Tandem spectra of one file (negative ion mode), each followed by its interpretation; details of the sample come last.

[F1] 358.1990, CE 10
* 358.198;999 <C16H28N3O6- (precursor)>
* 340.188;779 <C16H26N3O5- (H2O lost)>
* 323.161;114 <C16H23N2O5- (H2O + NH3 lost)>
* 341.191;73
* 113.024;58 <C5H5O3->
* 175.024;45 <C6H7O6- (C10H21N3 lost)>
* 183.102;37 <C10H15O3- (C6H13N3O3 lost)>
* 193.035;29
Annotation: Likely formula C16H29N3O6 ([M-H]-, ion C16H28N3O6-). Confidence 0.99.

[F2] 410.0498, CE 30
* 259.957;999 <C7H4N2O5S2-•>
* 180.000;971 <C7H4N2O2S-•>
* 410.049;134 <C16H16N3O6S2- (precursor)>
* 96.960;61 <HO4S->
* 79.957;59
* 228.993;54 <C7H5N2O5S- (C9H11NOS lost)>
* 330.134;46
* 328.077;33
* 113.024;28
* 177.984;28
* 85.029;18
* 330.095;16
* 75.008;13
* 80.965;12
* 233.082;11
Annotation: Likely formula C16H17N3O6S2 ([M-H]-, ion C16H16N3O6S2-). Confidence 0.97.
Candidates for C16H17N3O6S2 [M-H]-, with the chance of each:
  0.11 COc1c(C)cnc(CS(=O)c2nc3ccc(OS(=O)(=O)O)cc3[nH]2)c1C (in silico)
  0.89 other

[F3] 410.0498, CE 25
* 259.957;999 <C7H4N2O5S2-•>
* 180.000;384 <C7H4N2O2S-•>
* 410.049;381 <C16H16N3O6S2- (precursor)>
* 96.960;43 <HO4S->
* 228.992;40 <C7H5N2O5S- (C9H11NOS lost)>
* 113.024;29
* 79.957;28
* 330.133;27
* 328.076;26
* 330.095;23
* 260.960;12
* 380.081;12
Annotation: Likely formula C16H17N3O6S2 ([M-H]-, ion C16H16N3O6S2-). Confidence 0.97.
Candidates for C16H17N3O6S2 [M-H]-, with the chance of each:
  0.11 COc1c(C)cnc(CS(=O)c2nc3ccc(OS(=O)(=O)O)cc3[nH]2)c1C (in silico)
  0.89 other

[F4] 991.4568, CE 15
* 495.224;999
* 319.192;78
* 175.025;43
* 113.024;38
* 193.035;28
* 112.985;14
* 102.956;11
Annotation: Unknown.

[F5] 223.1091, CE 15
* 223.109;999 <C11H15N2O3- (precursor)>
* 94.030;344 <C5H4NO- (C6H11NO2 lost)>
* 128.072;64 <C6H10NO2- (C5H5NO lost)>
* 208.069;20
Annotation: Likely formula C11H16N2O3 ([M-H]-, ion C11H15N2O3-). Confidence 0.90.

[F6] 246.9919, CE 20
* 167.034;999 <C8H7O4- (piece *Oc1ccc(C(=O)O)cc1OC)>
* 246.992;374 <C8H7O7S- (precursor)>
* 168.038;78
* 152.011;54
* 228.949;49
* 165.996;41
* 129.091;33
* 130.992;29
* 172.991;27
* 96.960;27 <HO4S- hydrogen sulfate>
* 190.982;23
* 79.957;22
* 123.045;22 <C7H7O2- (CO5S lost)>
* 167.071;20
* 75.008;18
* 116.928;16
* 166.999;16
* 178.051;14
Annotation: vanillic acid sulfateacid lactone, C8H8O7S, [M-H]-, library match (level 2). SMILES O=C(O)c1ccc(OS(=O)(=O)O)c(OC)c1 Regioisomers cannot be ruled out by MS2. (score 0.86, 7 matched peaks).

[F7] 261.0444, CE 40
* 166.064;999 <C9H10O3-•>
* 79.957;608
* 151.040;590 <C8H7O3- (C2H6O3S lost)>
* 181.087;177 <C10H13O3- (SO3 lost)>
* 181.051;58 <C9H9O4- (CH4O2S lost)>
* 214.927;40
* 102.933;39
* 201.113;25
* 130.940;25
* 59.014;23
* 103.931;23
* 152.945;21
* 80.965;14
* 153.019;11
* 139.040;11
* 125.006;11
Annotation: Likely formula C10H14O6S ([M-H]-, ion C10H13O6S-). Class: Organic sulfuric acids and derivatives. Confidence 1.00.

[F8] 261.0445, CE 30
* 166.063;999 <C9H10O3-•>
* 181.087;991 <C10H13O3- (SO3 lost)>
* 79.957;819
* 151.040;104 <C8H7O3- (C2H6O3S lost)>
* 181.051;88 <C9H9O4- (CH4O2S lost)>
* 261.044;54 <C10H13O6S- (precursor)>
* 201.113;47
* 102.933;46
* 214.927;46
* 130.940;29
* 147.921;26
* 80.965;24
* 235.023;23
* 59.014;21
* 103.931;18
* 160.077;18
* 152.945;18
* 233.166;15
Annotation: Likely formula C10H14O6S ([M-H]-, ion C10H13O6S-). Confidence 0.99.

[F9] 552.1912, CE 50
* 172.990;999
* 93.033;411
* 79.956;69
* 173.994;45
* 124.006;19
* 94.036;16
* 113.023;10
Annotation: Unknown.

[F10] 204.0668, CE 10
* 204.067;999 <C11H10NO3- (precursor)>
* 160.077;549 <C10H10NO- (CO2 lost)>
* 130.066;62 <C9H8N- (C2H2O3 lost)>
* 117.071;44 <C9H9- (C2HNO3 lost)>
* 132.082;23 <C9H10N- (C2O3 lost)>
* 158.951;10
Annotation: Ion formula C11H10NO3-; adduct and structure open. Confidence 1.00.

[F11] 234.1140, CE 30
* 116.072;999 <C5H10NO2- (C8H6O lost)>
* 216.922;21
* 138.929;21
* 91.055;19
* 162.894;14
* 96.960;11
* 181.027;11
Annotation: Likely formula C13H17NO3 ([M-H]-, ion C13H16NO3-). Confidence 0.98.
Candidates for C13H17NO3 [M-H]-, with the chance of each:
  0.45 phenylacetylvaline, CC(C)C(NC(=O)Cc1ccccc1)C(=O)O
  0.55 other

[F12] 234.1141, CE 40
* 116.072;999 <C5H10NO2- (C8H6O lost)>
* 216.922;66
* 91.055;33
* 96.960;30
* 138.929;25
* 162.893;24
* 79.957;21
* 98.955;20
* 156.895;16
* 80.965;14
* 161.894;12
Annotation: Likely formula C13H17NO3 ([M-H]-, ion C13H16NO3-). Confidence 0.98.
Candidates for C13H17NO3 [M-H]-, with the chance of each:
  0.45 phenylacetylvaline, CC(C)C(NC(=O)Cc1ccccc1)C(=O)O
  0.55 other

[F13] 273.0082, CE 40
* 193.051;999 <C10H9O4- (SO3 lost)>
* 134.037;168 <C8H6O2-•>
* 161.024;111 <C9H5O3- (CH4O4S lost)>
* 193.087;55
* 178.027;26
* 133.029;25
* 178.064;13
Annotation: Likely formula C10H10O7S ([M-H]-, ion C10H9O7S-). Confidence 0.96.
Candidates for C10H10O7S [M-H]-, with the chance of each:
  0.48 ferulic acid 4-sulfate, COc1cc(C=CC(=O)O)ccc1OS(=O)(=O)O
  0.09 Isoferulic acid 3-sulfate, COc1ccc(C=CC(=O)O)cc1OS(=O)(=O)O
  0.43 other

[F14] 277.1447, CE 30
* 93.034;999 <C6H5O- (C10H16O3 lost)>
* 134.037;735 <C8H6O2-•>
* 127.112;439 <C8H15O- (C8H6O3 lost)>
* 121.029;250 <C7H5O2- (C9H16O2 lost)>
* 195.066;244 <C10H11O4- (C6H10 lost)>
* 183.834;235
* 182.930;204
* 233.056;127
* 184.876;87
* 183.938;87
* 147.008;86
* 134.894;82
* 172.991;77
* 241.793;65
* 135.045;61 <C8H7O2- (C8H14O2 lost)>
* 94.037;56
* 197.070;56
* 112.984;48
Annotation: Likely formula C16H22O4 ([M-H]-, ion C16H21O4-). Confidence 1.00.
Candidates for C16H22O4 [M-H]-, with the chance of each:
  0.06 MEHP, CCCCC(CC)COC(=O)c1ccccc1C(=O)O
  0.04 Octyl hydrogen phthalate, CCCCCCCCOC(=O)c1ccccc1C(=O)O
  0.90 other

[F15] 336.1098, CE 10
* 336.109;999 <C16H18NO7- (precursor)>
* 318.099;16 <C16H16NO6- (H2O lost)>
* 269.034;12
* 113.024;9 <C5H5O3->
* 190.928;8
* 207.066;6 <C11H11O4- (C5H7NO3 lost)>
* 292.119;6 <C15H18NO5- (CO2 lost)>
Annotation: Tentative composition C16H18NO7-. Confidence 0.65.

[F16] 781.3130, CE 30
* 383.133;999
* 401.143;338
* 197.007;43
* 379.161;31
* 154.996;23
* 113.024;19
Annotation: Unassigned.

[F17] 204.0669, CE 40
* 130.066;999 <C9H8N- (C2H2O3 lost)>
* 52.019;604 <C3H2N- (C8H8O3 lost)>
* 158.951;493
* 82.030;464 <C4H4NO- (C7H6O2 lost)>
* 189.043;200 <C10H7NO3-•>
* 117.071;163 <C9H9- (C2HNO3 lost)>
* 160.077;149 <C10H10NO- (CO2 lost)>
* 161.061;139 <C10H9O2- (HNCO lost)>
* 161.048;136 <C9H7NO2-•>
* 122.069;113
* 136.040;107 <C7H6NO2- (C4H4O lost)>
* 131.050;104 <C9H7O- (C2H3NO2 lost)>
* 148.977;90
* 130.966;87
* 116.050;78 <C8H6N- (C3H4O3 lost)>
* 158.061;72 <C10H8NO- (CH2O2 lost)>
* 75.008;71 <C2H3O3- (C9H7N lost)>
* 159.045;67 <C10H7O2- (CH3NO lost)>
Annotation: Ion formula C11H10NO3-; adduct and structure open. Confidence 0.99.

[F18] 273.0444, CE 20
* 273.044;999 <C11H13O6S- (precursor)>
* 193.087;318 <C11H13O3- (SO3 lost)>
* 79.957;13
* 193.051;11
* 96.960;5
* 211.133;5
Annotation: Likely formula C11H14O6S ([M-H]-, ion C11H13O6S-). Class: Organic sulfuric acids and derivatives. Confidence 0.99.
Candidates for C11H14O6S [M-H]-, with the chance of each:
  0.11 [4-(4-hydroxybut-1-enyl)-2-methoxyphenyl] hydrogen sulfate, COc1cc(C=CCCO)ccc1OS(=O)(=O)O
  0.06 COc1cc(C=CC(C)O)ccc1OS(=O)(=O)O (in silico)
  0.83 other

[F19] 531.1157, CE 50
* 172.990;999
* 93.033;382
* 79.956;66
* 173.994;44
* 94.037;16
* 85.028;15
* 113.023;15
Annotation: Unknown.

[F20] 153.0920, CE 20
* 153.092;999 <C9H13O2- (precursor)>
* 59.014;59 <C2H3O2- (C7H10 lost)>
* 108.989;14
* 135.081;10 <C9H11O- (H2O lost)>
* 83.050;6 <C5H7O- (C4H6O lost)>
* 109.029;6 <C6H5O2- (C3H8 lost)>
* 110.037;6 <C6H6O2-•>
* 110.007;5
Annotation: Likely formula C9H14O2 ([M-H]-, ion C9H13O2-). Confidence 0.98.

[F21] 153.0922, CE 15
* 153.092;999 <C9H13O2- (precursor)>
* 59.014;63 <C2H3O2- (C7H10 lost)>
* 108.989;30
* 135.081;13 <C9H11O- (H2O lost)>
* 109.029;6 <C6H5O2- (C3H8 lost)>
Annotation: Likely formula C9H14O2 ([M-H]-, ion C9H13O2-). Confidence 0.98.

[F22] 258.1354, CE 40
* 130.087;999 <C6H12NO2- (C6H8O3 lost)>
* 83.050;182 <C5H7O- (C7H13NO4 lost)>
* 81.035;47 <C5H5O- (C7H15NO4 lost)>
* 170.155;38
* 102.949;27
* 100.077;26
* 242.054;20
* 196.135;15
* 82.066;15
* 79.957;15
* 197.118;11
* 179.071;11
Annotation: Likely formula C12H21NO5 ([M-H]-, ion C12H20NO5-). Confidence 1.00.
Candidates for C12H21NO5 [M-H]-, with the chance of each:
  0.10 6-[(1-carboxy-3-methylbutyl)amino]-6-oxohexanoic acid, CC(C)CC(NC(=O)CCCCC(=O)O)C(=O)O (in silico)
  0.06 CCC(C)C(NC(=O)CCCCC(=O)O)C(=O)O (in silico)
  0.84 other

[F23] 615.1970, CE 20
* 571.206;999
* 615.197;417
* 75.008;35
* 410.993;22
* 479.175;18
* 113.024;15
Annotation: No annotation.

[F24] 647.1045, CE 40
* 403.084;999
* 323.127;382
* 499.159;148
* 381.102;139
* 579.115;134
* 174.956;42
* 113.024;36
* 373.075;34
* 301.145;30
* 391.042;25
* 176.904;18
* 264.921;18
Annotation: Unassigned.

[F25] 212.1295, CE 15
* 212.129;999 <C11H18NO3- (precursor)>
* 168.139;121 <C10H18NO- (CO2 lost)>
* 194.119;80 <C11H16NO2- (H2O lost)>
* 170.118;29 <C9H16NO2- (C2H2O lost)>
* 168.075;20
* 130.087;19 <C6H12NO2- (C5H6O lost)>
* 168.989;12
* 168.103;9 <C9H14NO2- (C2H4O lost)>
* 152.108;7 <C9H14NO- (C2H4O2 lost)>
Annotation: Tentative composition C11H18NO3-. Confidence 0.80.

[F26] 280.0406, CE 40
* 120.045;999 <C7H6NO- (C4H4N2O3S lost)>
* 201.019;627
* 184.008;457 <C7H6NO3S- (C4H4N2O lost)>
* 92.050;384 <C6H6N- (C5H4N2O4S lost)>
* 216.922;192
* 222.056;90
* 146.961;78
* 136.040;70 <C7H6NO2- (C4H4N2O2S lost)>
* 96.960;48 <HO4S- (C11H9N3 lost)>
* 79.957;33
* 234.933;31
* 253.040;29
* 236.072;26
* 182.069;22
* 201.067;20
* 236.127;20
* 75.008;17
* 118.966;16
Annotation: Likely formula C11H11N3O4S ([M-H]-, ion C11H10N3O4S-). Confidence 0.96.
Candidates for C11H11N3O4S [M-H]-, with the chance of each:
  0.48 N-[4-[(5-methyl-1,2-oxazol-3-yl)sulfamoyl]phenyl]formamide, Cc1cc(NS(=O)(=O)c2ccc(NC=O)cc2)no1
  0.52 other

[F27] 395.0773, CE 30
* 321.076;999 <C19H13O5- (C2H2O3 lost)>
* 349.071;583 <C20H13O6- (CH2O2 lost)>
* 265.119;142
* 94.029;119
* 293.082;115 <C18H13O4- (C3H2O4 lost)>
* 322.080;109
* 223.108;88
* 219.063;83
* 350.075;70
* 254.034;44
* 303.066;38
* 113.023;35
* 146.938;27
* 305.081;26
* 279.065;17
* 266.122;14
* 294.084;14
* 395.078;14 <C21H15O8- (precursor)>
Annotation: Ion formula C21H15O8-; adduct and structure open. Confidence 0.97.

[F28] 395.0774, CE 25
* 349.071;999 <C20H13O6- (CH2O2 lost)>
* 321.076;609 <C19H13O5- (C2H2O3 lost)>
* 265.119;138
* 350.075;129
* 219.063;78
* 322.080;74
* 395.076;71 <C21H15O8- (precursor)>
* 367.082;36
* 94.029;35
* 113.023;31
* 223.108;29
* 190.928;21
* 339.086;20
* 146.938;19
* 293.082;18
* 254.034;17
* 303.066;16
* 266.122;15
Annotation: Ion formula C21H15O8-; adduct and structure open. Confidence 0.97.

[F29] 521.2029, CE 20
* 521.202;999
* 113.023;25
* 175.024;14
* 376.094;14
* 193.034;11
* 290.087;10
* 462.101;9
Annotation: Unknown.

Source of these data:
Organism listed for the study: Homo sapiens
Data set: Recurrent unidentified spectra of human urine (consensus spectra)
